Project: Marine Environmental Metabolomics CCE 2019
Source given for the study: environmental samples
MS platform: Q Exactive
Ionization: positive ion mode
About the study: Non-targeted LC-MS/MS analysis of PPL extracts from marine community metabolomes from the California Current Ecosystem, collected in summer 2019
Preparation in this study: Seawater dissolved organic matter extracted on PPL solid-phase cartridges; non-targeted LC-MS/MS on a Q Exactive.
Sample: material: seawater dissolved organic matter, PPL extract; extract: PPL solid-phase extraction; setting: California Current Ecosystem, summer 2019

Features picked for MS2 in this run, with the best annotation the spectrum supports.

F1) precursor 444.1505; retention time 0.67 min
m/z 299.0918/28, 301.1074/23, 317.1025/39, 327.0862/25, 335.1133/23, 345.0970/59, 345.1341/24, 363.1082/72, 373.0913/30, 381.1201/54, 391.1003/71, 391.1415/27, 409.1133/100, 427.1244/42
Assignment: C19H26NO11+; most likely C19H22O11 as [M+NH4]+. No structure assigned. Estimated probability 0.97.
Annotated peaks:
- 299.0918: C17H15O5+
- 301.1074: C17H17O5+
- 317.1025: C17H17O6+
- 327.0862: C18H15O6+
- 335.1133: C17H19O7+
- 345.0970: C18H17O7+ (loss of CH9NO4)
- 363.1082: C18H19O8+ (loss of CH7NO3)
- 381.1201: C18H21O9+ (loss of CH5NO2)
- 409.1133: C19H21O10+ (loss of H2O + NH3)
- 427.1244: C19H23O11+ (loss of NH3)

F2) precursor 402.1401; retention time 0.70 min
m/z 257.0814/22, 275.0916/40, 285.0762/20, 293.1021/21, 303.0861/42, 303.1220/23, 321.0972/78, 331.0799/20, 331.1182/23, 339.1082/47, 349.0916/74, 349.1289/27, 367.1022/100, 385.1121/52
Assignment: C17H24NO10+; most likely C17H20O10 as [M+NH4]+. No structure assigned. Estimated probability 0.98.
Annotated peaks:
- 257.0814: C15H13O4+
- 275.0916: C15H15O5+
- 285.0762: C16H13O5+
- 293.1021: C15H17O6+
- 321.0972: C16H17O7+ (loss of CH7NO3)
- 339.1082: C16H19O8+ (loss of CH5NO2)
- 349.0916: C17H17O8+ (loss of 2 H2O + NH3)
- 367.1022: C17H19O9+ (loss of H2O + NH3)

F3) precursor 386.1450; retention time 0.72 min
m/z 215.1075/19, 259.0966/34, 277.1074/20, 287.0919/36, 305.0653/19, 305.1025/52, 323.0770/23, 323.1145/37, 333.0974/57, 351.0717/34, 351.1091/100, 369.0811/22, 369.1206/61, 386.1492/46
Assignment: C17H24NO9+; most likely C17H20O9 as [M+NH4]+. No structure assigned. Estimated probability 0.94.
Annotated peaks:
- 215.1075: C14H15O2+
- 259.0966: C15H15O4+
- 277.1074: C15H17O5+
- 287.0919: C16H15O5+ (loss of CH9NO4)
- 305.1025: C16H17O6+ (loss of CH7NO3)
- 323.0770: C15H15O8+ (loss of C2H9NO)
- 323.1145: C16H19O7+ (loss of CH5NO2)
- 333.0974: C17H17O7+ (loss of 2 H2O + NH3)
- 351.1091: C17H19O8+ (loss of H2O + NH3)
- 369.1206: C17H21O9+ (loss of NH3)
- 386.1492: precursor

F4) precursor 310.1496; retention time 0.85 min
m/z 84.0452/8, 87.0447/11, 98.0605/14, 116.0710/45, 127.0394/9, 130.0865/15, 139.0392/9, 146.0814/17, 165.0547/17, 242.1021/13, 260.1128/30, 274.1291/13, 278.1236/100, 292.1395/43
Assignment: Ion formula C12H24NO8+; adduct and structure open. Likely class: Organooxygen compounds. Estimated probability 1.00.
Annotated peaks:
- 84.0452: C4H6NO+
- 87.0447: C4H7O2+
- 98.0605: C5H8NO+
- 116.0710: C5H10NO2+
- 127.0394: C6H7O3+
- 130.0865: C6H12NO2+
- 139.0392: C7H7O3+
- 146.0814: C6H12NO3+
- 165.0547: C9H9O3+
- 260.1128: C11H18NO6+ (loss of CH6O2)
- 274.1291: C12H20NO6+ (loss of 2 H2O)
- 278.1236: C11H20NO7+ (loss of CH4O)
- 292.1395: C12H22NO7+ (loss of H2O)

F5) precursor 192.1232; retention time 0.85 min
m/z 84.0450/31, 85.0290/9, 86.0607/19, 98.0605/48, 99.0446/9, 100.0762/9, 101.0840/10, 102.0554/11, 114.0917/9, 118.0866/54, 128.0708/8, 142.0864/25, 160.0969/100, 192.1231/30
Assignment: Ion formula C8H18NO4+; adduct and structure open. Likely class: Organooxygen compounds. Estimated probability 1.00.
Annotated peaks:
- 84.0450: C4H6NO+
- 85.0290: C4H5O2+
- 86.0607: C4H8NO+
- 98.0605: C5H8NO+ (loss of C3H10O3)
- 99.0446: C5H7O2+ (loss of C3H11NO2)
- 100.0762: C5H10NO+ (loss of C3H8O3)
- 102.0554: C4H8NO2+ (loss of C4H10O2)
- 114.0917: C6H12NO+ (loss of C2H6O3)
- 118.0866: C5H12NO2+ (loss of C3H6O2)
- 128.0708: C6H10NO2+ (loss of C2H8O2)
- 142.0864: C7H12NO2+ (loss of CH6O2)
- 160.0969: C7H14NO3+ (loss of CH4O)
- 192.1231: precursor

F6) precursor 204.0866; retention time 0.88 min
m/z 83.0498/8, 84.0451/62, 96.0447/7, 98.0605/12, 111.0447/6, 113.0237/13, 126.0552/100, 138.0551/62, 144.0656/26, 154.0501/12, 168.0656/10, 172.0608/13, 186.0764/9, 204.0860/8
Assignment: Ion formula C8H14NO5+; adduct and structure open. May be an in-source fragment. Estimated probability 1.00.
Annotated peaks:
- 83.0498: C5H7O+
- 84.0451: C4H6NO+
- 96.0447: C5H6NO+
- 98.0605: C5H8NO+
- 111.0447: C6H7O2+ (loss of C2H7NO3)
- 113.0237: C5H5O3+ (loss of C3H9NO2)
- 126.0552: C6H8NO2+ (loss of C2H6O3)
- 138.0551: C7H8NO2+ (loss of CH6O3)
- 144.0656: C6H10NO3+ (loss of C2H4O2)
- 154.0501: C7H8NO3+ (loss of CH6O2)
- 168.0656: C8H10NO3+ (loss of 2 H2O)
- 172.0608: C7H10NO4+ (loss of CH4O)
- 186.0764: C8H12NO4+ (loss of H2O)
- 204.0860: precursor

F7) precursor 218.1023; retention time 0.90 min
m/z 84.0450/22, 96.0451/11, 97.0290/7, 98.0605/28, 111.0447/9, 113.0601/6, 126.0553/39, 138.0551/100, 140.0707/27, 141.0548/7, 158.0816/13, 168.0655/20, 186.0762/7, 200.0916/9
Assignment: Ion formula C9H16NO5+; adduct and structure open. Estimated probability 1.00.
Annotated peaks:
- 84.0450: C4H6NO+
- 96.0451: C5H6NO+
- 97.0290: C5H5O2+
- 98.0605: C5H8NO+
- 111.0447: C6H7O2+
- 113.0601: C6H9O2+
- 126.0553: C6H8NO2+ (loss of C3H8O3)
- 138.0551: C7H8NO2+ (loss of C2H8O3)
- 140.0707: C7H10NO2+ (loss of C2H6O3)
- 141.0548: C7H9O3+ (loss of C2H7NO2)
- 158.0816: C7H12NO3+ (loss of C2H4O2)
- 168.0655: C8H10NO3+ (loss of CH6O2)
- 186.0762: C8H12NO4+ (loss of CH4O)
- 200.0916: C9H14NO4+ (loss of H2O)

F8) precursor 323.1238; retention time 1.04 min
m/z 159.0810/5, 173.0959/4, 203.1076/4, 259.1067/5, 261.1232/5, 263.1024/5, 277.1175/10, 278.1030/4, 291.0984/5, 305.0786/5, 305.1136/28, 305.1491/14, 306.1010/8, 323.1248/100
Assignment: Ion formula C15H19N2O6+; adduct and structure open. Estimated probability 0.99.
Annotated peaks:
- 159.0810: C11H11O+
- 173.0959: C12H13O+
- 203.1076: C13H15O2+
- 259.1067: C11H17NO6+•
- 278.1030: C14H16NO5+ (loss of CH3NO)
- 291.0984: C14H15N2O5+ (loss of CH4O)
- 305.1136: C15H17N2O5+ (loss of H2O)
- 323.1248: precursor

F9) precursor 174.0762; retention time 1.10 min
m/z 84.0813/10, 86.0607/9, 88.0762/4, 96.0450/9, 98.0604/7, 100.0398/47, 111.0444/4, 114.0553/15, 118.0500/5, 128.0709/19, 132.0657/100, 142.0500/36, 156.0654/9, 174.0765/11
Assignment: C7H12NO4+; most likely C7H11NO4 as [M+H]+. No structure assigned. Estimated probability 0.91.
Annotated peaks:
- 84.0813: C5H10N+ (loss of C2H2O4)
- 86.0607: C4H8NO+ (loss of C3H4O3)
- 88.0762: C4H10NO+ (loss of C3H2O3)
- 96.0450: C5H6NO+ (loss of C2H6O3)
- 98.0604: C5H8NO+ (loss of C2H4O3)
- 100.0398: C4H6NO2+ (loss of C3H6O2)
- 114.0553: C5H8NO2+ (loss of C2H4O2)
- 118.0500: C4H8NO3+ (loss of C3H4O)
- 128.0709: C6H10NO2+ (loss of CH2O2)
- 132.0657: C5H10NO3+ (loss of C2H2O)
- 142.0500: C6H8NO3+ (loss of CH4O)
- 156.0654: C7H10NO3+ (loss of H2O)
- 174.0765: precursor

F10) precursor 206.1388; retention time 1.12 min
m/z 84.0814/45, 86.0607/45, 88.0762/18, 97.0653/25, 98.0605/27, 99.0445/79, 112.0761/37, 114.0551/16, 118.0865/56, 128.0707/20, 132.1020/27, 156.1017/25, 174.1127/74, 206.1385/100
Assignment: Ion formula C9H20NO4+; adduct and structure open. Estimated probability 0.94.
Annotated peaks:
- 84.0814: C5H10N+
- 86.0607: C4H8NO+
- 88.0762: C4H10NO+
- 97.0653: C6H9O+
- 98.0605: C5H8NO+
- 99.0445: C5H7O2+
- 112.0761: C6H10NO+ (loss of C3H10O3)
- 118.0865: C5H12NO2+ (loss of C4H8O2)
- 128.0707: C6H10NO2+ (loss of C3H10O2)
- 132.1020: C6H14NO2+ (loss of C3H6O2)
- 156.1017: C8H14NO2+ (loss of CH6O2)
- 174.1127: C8H16NO3+ (loss of CH4O)
- 206.1385: precursor

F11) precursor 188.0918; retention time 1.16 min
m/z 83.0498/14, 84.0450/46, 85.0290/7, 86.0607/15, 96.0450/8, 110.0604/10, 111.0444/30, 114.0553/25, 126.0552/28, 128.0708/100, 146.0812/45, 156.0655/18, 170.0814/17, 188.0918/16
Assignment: Ion formula C8H14NO4+; adduct and structure open. Likely class: Organooxygen compounds. May be an in-source fragment. Estimated probability 1.00.
Annotated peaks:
- 83.0498: C5H7O+
- 84.0450: C4H6NO+
- 85.0290: C4H5O2+
- 86.0607: C4H8NO+
- 96.0450: C5H6NO+ (loss of C3H8O3)
- 110.0604: C6H8NO+ (loss of C2H6O3)
- 111.0444: C6H7O2+ (loss of C2H7NO2)
- 114.0553: C5H8NO2+ (loss of C3H6O2)
- 126.0552: C6H8NO2+ (loss of C2H6O2)
- 128.0708: C6H10NO2+ (loss of C2H4O2)
- 146.0812: C6H12NO3+ (loss of C2H2O)
- 156.0655: C7H10NO3+ (loss of CH4O)
- 170.0814: C8H12NO3+ (loss of H2O)
- 188.0918: precursor

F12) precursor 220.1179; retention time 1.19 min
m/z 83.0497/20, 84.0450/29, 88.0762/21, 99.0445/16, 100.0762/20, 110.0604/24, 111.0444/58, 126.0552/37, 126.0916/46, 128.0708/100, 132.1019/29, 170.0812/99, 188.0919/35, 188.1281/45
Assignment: Ion formula C9H18NO5+; adduct and structure open. Likely class: Organooxygen compounds. Estimated probability 1.00.
Annotated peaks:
- 83.0497: C5H7O+
- 84.0450: C4H6NO+
- 88.0762: C4H10NO+
- 99.0445: C5H7O2+
- 100.0762: C5H10NO+
- 110.0604: C6H8NO+
- 111.0444: C6H7O2+
- 126.0552: C6H8NO2+ (loss of C3H10O3)
- 126.0916: C7H12NO+ (loss of C2H6O4)
- 128.0708: C6H10NO2+ (loss of C3H8O3)
- 132.1019: C6H14NO2+ (loss of C3H4O3)
- 170.0812: C8H12NO3+ (loss of CH6O2)
- 188.0919: C8H14NO4+ (loss of CH4O)

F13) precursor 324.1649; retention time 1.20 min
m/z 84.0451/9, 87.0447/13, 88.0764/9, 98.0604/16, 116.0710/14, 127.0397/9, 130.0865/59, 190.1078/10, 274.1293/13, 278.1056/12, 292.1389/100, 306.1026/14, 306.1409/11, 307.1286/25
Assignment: C13H26NO8+; most likely C13H25NO8 as [M+H]+. No structure assigned. Likely class: Organooxygen compounds. Estimated probability 0.94.
Annotated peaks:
- 84.0451: C4H6NO+
- 87.0447: C4H7O2+
- 88.0764: C4H10NO+
- 98.0604: C5H8NO+
- 116.0710: C5H10NO2+
- 127.0397: C6H7O3+
- 130.0865: C6H12NO2+
- 190.1078: C8H16NO4+
- 274.1293: C12H20NO6+ (loss of CH6O2)
- 292.1389: C12H22NO7+ (loss of CH4O)

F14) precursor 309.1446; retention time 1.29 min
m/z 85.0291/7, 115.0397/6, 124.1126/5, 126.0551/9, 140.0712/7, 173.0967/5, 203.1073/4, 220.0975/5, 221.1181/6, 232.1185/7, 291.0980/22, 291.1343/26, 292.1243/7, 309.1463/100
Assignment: Ion formula C15H21N2O5+; adduct and structure open. Estimated probability 0.97.
Annotated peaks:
- 85.0291: C4H5O2+
- 115.0397: C5H7O3+
- 124.1126: C8H14N+
- 126.0551: C6H8NO2+
- 140.0712: C7H10NO2+
- 173.0967: C12H13O+
- 203.1073: C13H15O2+
- 220.0975: C12H14NO3+ (loss of C3H7NO2)
- 221.1181: C13H17O3+ (loss of C2H4N2O2)
- 232.1185: C10H18NO5+ (loss of C5H3N)
- 291.1343: C15H19N2O4+ (loss of H2O)
- 309.1463: precursor

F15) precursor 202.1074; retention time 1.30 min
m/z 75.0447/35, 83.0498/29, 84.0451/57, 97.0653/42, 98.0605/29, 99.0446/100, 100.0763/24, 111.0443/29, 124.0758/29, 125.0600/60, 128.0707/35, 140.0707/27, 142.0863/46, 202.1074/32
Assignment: Ion formula C9H16NO4+; adduct and structure open. Estimated probability 1.00.
Annotated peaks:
- 75.0447: C3H7O2+
- 83.0498: C5H7O+
- 84.0451: C4H6NO+
- 97.0653: C6H9O+
- 98.0605: C5H8NO+
- 99.0446: C5H7O2+
- 100.0763: C5H10NO+
- 111.0443: C6H7O2+ (loss of C3H9NO2)
- 124.0758: C7H10NO+ (loss of C2H6O3)
- 125.0600: C7H9O2+ (loss of C2H7NO2)
- 128.0707: C6H10NO2+ (loss of C3H6O2)
- 140.0707: C7H10NO2+ (loss of C2H6O2)
- 142.0863: C7H12NO2+ (loss of C2H4O2)
- 202.1074: precursor

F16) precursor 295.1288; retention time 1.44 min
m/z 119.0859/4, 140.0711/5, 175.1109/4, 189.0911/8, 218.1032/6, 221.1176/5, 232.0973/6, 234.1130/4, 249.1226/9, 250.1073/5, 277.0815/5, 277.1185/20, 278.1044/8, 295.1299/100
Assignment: Ion formula C14H19N2O5+; adduct and structure open. Estimated probability 1.00.
Annotated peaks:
- 119.0859: C9H11+
- 140.0711: C7H10NO2+
- 189.0911: C12H13O2+
- 218.1032: C9H16NO5+ (loss of C5H3N)
- 221.1176: C13H17O3+ (loss of CH2N2O2)
- 232.0973: C13H14NO3+ (loss of CH5NO2)
- 234.1130: C13H16NO3+ (loss of CH3NO2)
- 250.1073: C13H16NO4+ (loss of CH3NO)
- 277.1185: C14H17N2O4+ (loss of H2O)
- 295.1299: precursor

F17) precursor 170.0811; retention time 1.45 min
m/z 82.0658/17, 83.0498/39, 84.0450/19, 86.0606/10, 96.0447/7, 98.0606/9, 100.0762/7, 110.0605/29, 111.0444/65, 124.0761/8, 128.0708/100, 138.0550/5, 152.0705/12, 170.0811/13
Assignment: Ion formula C8H12NO3+; adduct and structure open. May be an in-source fragment. Estimated probability 1.00.
Annotated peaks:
- 82.0658: C5H8N+ (loss of C3H4O3)
- 83.0498: C5H7O+ (loss of C3H5NO2)
- 84.0450: C4H6NO+ (loss of C4H6O2)
- 86.0606: C4H8NO+ (loss of C4H4O2)
- 96.0447: C5H6NO+ (loss of C3H6O2)
- 98.0606: C5H8NO+ (loss of C3H4O2)
- 100.0762: C5H10NO+ (loss of C3H2O2)
- 110.0605: C6H8NO+ (loss of C2H4O2)
- 111.0444: C6H7O2+ (loss of C2H5NO)
- 124.0761: C7H10NO+ (loss of CH2O2)
- 128.0708: C6H10NO2+ (loss of C2H2O)
- 138.0550: C7H8NO2+ (loss of CH4O)
- 152.0705: C8H10NO2+ (loss of H2O)
- 170.0811: precursor

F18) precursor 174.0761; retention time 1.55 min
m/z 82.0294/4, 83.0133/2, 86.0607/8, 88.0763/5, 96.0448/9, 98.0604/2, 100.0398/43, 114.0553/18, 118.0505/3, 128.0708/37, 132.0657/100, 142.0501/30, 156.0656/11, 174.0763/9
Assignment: C7H12NO4+; most likely C7H11NO4 as [M+H]+. No structure assigned. Estimated probability 0.99.
Annotated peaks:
- 82.0294: C4H4NO+ (loss of C3H8O3)
- 86.0607: C4H8NO+ (loss of C3H4O3)
- 88.0763: C4H10NO+ (loss of C3H2O3)
- 96.0448: C5H6NO+ (loss of C2H6O3)
- 100.0398: C4H6NO2+ (loss of C3H6O2)
- 114.0553: C5H8NO2+ (loss of C2H4O2)
- 128.0708: C6H10NO2+ (loss of CH2O2)
- 132.0657: C5H10NO3+ (loss of C2H2O)
- 142.0501: C6H8NO3+ (loss of CH4O)
- 156.0656: C7H10NO3+ (loss of H2O)
- 174.0763: precursor

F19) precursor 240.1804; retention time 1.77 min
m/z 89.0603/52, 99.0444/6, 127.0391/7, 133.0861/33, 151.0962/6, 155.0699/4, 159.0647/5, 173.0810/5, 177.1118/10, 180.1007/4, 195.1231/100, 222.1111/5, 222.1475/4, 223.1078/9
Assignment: C10H26NO5+; most likely C10H22O5 as [M+NH4]+. No structure assigned. Likely class: Organooxygen compounds. Estimated probability 0.90.
Annotated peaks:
- 89.0603: C4H9O2+
- 99.0444: C5H7O2+
- 151.0962: C6H15O4+ (loss of C4H11NO)
- 177.1118: C8H17O4+ (loss of C2H9NO)
- 195.1231: C8H19O5+ (loss of C2H7N)
Ranked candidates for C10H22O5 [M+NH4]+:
- 3,6,9,12-Tetraoxatetradecan-1-ol, CCOCCOCCOCCOCCO, p=0.43
- not listed, p=0.57

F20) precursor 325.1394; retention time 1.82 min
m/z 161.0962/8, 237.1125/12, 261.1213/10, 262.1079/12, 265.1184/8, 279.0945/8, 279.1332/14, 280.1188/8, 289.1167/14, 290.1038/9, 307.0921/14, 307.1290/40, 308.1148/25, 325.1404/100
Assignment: Ion formula C15H21N2O6+; adduct and structure open. Estimated probability 0.99.
Annotated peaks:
- 161.0962: C11H13O+
- 237.1125: C13H17O4+ (loss of C2H4N2O2)
- 262.1079: C14H16NO4+ (loss of CH5NO2)
- 265.1184: C13H17N2O4+ (loss of C2H4O2)
- 280.1188: C14H18NO5+ (loss of CH3NO)
- 290.1038: C15H16NO5+ (loss of H2O + NH3)
- 307.1290: C15H19N2O5+ (loss of H2O)
- 308.1148: C15H18NO6+ (loss of NH3)
- 325.1404: precursor
